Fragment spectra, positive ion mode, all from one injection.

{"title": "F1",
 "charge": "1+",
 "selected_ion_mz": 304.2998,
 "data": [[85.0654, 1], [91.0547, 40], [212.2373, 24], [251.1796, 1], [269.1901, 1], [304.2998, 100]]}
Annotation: The ion is C21H38N+. Likely class: Benzene and substituted derivatives. RT = 10.2 min.
Peak formulas, by exact mass: 304.2998: precursor; 212.2373: C14H30N+ (C7H8 lost); 91.0547: C7H7+

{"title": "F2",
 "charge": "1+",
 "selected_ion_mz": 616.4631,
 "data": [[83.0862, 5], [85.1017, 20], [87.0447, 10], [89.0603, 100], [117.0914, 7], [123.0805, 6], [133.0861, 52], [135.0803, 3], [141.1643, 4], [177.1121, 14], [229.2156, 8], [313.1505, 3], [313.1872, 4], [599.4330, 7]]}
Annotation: Likely formula C30H62O11 ([M+NH4]+, ion C30H66NO11+). Likely class: Organooxygen compounds. RT = 10.3 min.
Peak formulas, by exact mass: 177.1121: C8H17O4+; 133.0861: C6H13O3+; 123.0805: C8H11O+; 117.0914: C6H13O2+; 89.0603: C4H9O2+; 87.0447: C4H7O2+; 85.1017: C6H13+; 83.0862: C6H11+
Ranked candidates for C30H62O11 [M+NH4]+: 46% CCCCCCCCCCOCCOCCOCCOCCOCCOCCOCCOCCOCCOCCO; 54% none of these

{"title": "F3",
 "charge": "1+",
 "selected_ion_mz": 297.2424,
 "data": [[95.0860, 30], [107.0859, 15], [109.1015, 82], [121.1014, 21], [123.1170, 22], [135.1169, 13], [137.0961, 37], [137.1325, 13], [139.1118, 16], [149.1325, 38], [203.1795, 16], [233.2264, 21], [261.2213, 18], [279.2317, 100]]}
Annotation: Likely formula C18H32O3 ([M+H]+, ion C18H33O3+). RT = 10.2 min.
Peak formulas, by exact mass: 279.2317: C18H31O2+ (H2O lost); 261.2213: C18H29O+ (2 H2O lost); 233.2264: C17H29+ (CH2O2 + H2O lost); 203.1795: C15H23+ (C3H10O3 lost); 149.1325: C11H17+; 139.1118: C9H15O+; 137.1325: C10H17+; 137.0961: C9H13O+; 135.1169: C10H15+; 123.1170: C9H15+; 121.1014: C9H13+; 109.1015: C8H13+; 107.0859: C8H11+; 95.0860: C7H11+

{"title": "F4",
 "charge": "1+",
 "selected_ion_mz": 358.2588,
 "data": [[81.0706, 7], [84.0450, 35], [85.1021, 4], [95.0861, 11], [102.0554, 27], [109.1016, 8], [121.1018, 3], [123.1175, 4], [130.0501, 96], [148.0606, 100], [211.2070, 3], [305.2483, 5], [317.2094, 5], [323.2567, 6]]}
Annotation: Level 2: C19H35NO5 | [M+H]+ | CCCCCCCCCCCCCC(=O)NC(CCC(=O)O)C(=O)O Chain, branch and double-bond positions are not determined. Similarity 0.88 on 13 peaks. RT = 10.3 min.
Peak formulas, by exact mass: 211.2070: C14H27O+; 148.0606: C5H10NO4+; 130.0501: C5H8NO3+; 123.1175: C9H15+; 109.1016: C8H13+; 102.0554: C4H8NO2+; 95.0861: C7H11+; 85.1021: C6H13+; 84.0450: C4H6NO+; 81.0706: C6H9+

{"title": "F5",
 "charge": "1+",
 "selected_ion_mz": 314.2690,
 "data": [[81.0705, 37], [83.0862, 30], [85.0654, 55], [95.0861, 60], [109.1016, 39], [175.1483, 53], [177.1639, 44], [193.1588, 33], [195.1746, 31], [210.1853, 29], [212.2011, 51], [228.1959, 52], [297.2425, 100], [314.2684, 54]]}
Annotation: The ion is C18H36NO3+. RT = 10.2 min.
Peak formulas, by exact mass: 314.2684: precursor; 297.2425: C18H33O3+ (NH3 lost); 228.1959: C13H26NO2+ (C5H10O lost); 212.2011: C13H26NO+; 210.1853: C13H24NO+; 195.1746: C13H23O+; 109.1016: C8H13+; 95.0861: C7H11+; 85.0654: C5H9O+; 83.0862: C6H11+; 81.0705: C6H9+

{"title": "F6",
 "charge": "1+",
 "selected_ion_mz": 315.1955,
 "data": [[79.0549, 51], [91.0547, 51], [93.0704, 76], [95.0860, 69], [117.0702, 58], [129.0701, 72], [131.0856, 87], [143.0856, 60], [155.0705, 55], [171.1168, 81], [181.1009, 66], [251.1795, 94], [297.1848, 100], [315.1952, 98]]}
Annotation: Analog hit: Gitoxigenin | CC12CCC(O)CC1CCC1C2CCC2(C)C(C3=CC(=O)OC3)C(O)CC12O | [M+H-H2O]+ | delta -58.0419 | -C3H6O. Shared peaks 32, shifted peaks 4. Ion formula C20H27O3+. The link is tentative. RT = 10.3 min.
Peak formulas, by exact mass: 315.1952: precursor; 297.1848: C20H25O2+ (H2O lost); 251.1795: C19H23+ (CH2O2 + H2O lost); 181.1009: C14H13+; 171.1168: C13H15+; 143.0856: C11H11+; 131.0856: C10H11+; 129.0701: C10H9+; 117.0702: C9H9+; 95.0860: C7H11+; 93.0704: C7H9+; 91.0547: C7H7+; 79.0549: C6H7+

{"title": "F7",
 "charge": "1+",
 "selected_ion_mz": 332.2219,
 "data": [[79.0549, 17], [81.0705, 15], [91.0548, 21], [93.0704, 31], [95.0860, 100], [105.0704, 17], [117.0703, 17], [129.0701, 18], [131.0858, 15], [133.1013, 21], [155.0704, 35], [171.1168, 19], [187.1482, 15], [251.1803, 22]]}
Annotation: The ion is C20H30NO3+. RT = 10.3 min.
Peak formulas, by exact mass: 251.1803: C19H23+ (CH7NO3 lost); 187.1482: C14H19+; 171.1168: C13H15+; 155.0704: C8H11O3+; 133.1013: C10H13+; 131.0858: C10H11+; 129.0701: C10H9+; 117.0703: C9H9+; 105.0704: C8H9+; 95.0860: C7H11+; 93.0704: C7H9+; 91.0548: C7H7+; 81.0705: C6H9+; 79.0549: C6H7+

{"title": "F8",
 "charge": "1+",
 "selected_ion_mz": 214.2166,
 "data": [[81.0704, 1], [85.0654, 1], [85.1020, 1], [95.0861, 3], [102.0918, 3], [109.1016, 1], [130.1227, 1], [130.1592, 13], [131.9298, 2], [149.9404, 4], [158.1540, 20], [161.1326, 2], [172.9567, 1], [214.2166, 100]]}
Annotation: Likely formula C13H27NO ([M+H]+, ion C13H28NO+). RT = 10.2 min.
Peak formulas, by exact mass: 214.2166: precursor; 158.1540: C9H20NO+ (C4H8 lost); 130.1592: C8H20N+ (C5H8O lost); 130.1227: C7H16NO+ (C6H12 lost); 109.1016: C8H13+; 102.0918: C5H12NO+; 95.0861: C7H11+; 85.1020: C6H13+; 85.0654: C5H9O+; 81.0704: C6H9+

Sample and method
Organism: Pseudo-nitzschia multiseries
MS platform: Q Exactive
Sample metadata: extract: 20% methanol; method: Q Exactive, positive mode, top5 DDA; material: cell extract
Dataset: Pseudonitzschia Cell Extracts 191228
